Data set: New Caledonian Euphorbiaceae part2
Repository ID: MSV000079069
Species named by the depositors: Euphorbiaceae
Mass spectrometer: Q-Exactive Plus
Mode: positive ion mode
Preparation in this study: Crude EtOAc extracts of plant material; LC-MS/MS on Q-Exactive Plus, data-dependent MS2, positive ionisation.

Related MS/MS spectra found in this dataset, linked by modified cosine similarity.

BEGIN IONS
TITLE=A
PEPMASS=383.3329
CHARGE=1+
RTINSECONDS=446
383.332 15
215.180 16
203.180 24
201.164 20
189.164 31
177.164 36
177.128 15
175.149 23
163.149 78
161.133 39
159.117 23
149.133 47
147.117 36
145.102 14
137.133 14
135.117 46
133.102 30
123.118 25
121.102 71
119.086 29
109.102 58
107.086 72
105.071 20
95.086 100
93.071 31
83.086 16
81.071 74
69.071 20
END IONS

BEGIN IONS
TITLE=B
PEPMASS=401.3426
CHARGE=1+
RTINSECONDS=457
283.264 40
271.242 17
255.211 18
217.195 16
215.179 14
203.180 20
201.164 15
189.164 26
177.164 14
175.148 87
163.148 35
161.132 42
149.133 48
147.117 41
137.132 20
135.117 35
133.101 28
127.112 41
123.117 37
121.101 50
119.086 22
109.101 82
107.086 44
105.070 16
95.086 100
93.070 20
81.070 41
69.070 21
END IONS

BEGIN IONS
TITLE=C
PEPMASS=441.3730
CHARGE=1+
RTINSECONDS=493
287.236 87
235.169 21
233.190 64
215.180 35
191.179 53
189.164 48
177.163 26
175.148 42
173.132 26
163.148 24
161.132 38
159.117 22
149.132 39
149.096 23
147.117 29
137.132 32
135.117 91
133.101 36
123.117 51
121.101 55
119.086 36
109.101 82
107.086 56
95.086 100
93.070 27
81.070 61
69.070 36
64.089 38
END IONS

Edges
B - A: 18.010 (+H2O)
C - A: 58.040 (+C3H6O)

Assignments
A: C27H44O2, seen as [M+H-H2O]+. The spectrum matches 24-oxocholesterol (LMST01010133), C12CC=C3CC(O)CCC3(C)C1CCC1(C)C(C(C)CCC(=O)C(C)C)CCC21 (MSI level 2). (Steroids and steroid derivatives)
B: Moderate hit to 24-oxocholesterol (LMST01010133), CC(C)C(=O)CCC(C)C1CCC2C3CC=C4CC(O)CCC4(C)C3CCC12C; C27H44O2 as [M+H]+. The formula is firmer than the structure. Compound class: Lipids and lipid-like molecules > Steroids and steroid derivatives.
C: [M+H]+ of 11-oxo-alpha-amyrin (C30H48O2); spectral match. CC1CCC2(C)CCC3(C)C(=CC(=O)C4C5(C)CCC(O)C(C)(C)C5CCC43C)C2C1C. Belongs to Prenol lipids.
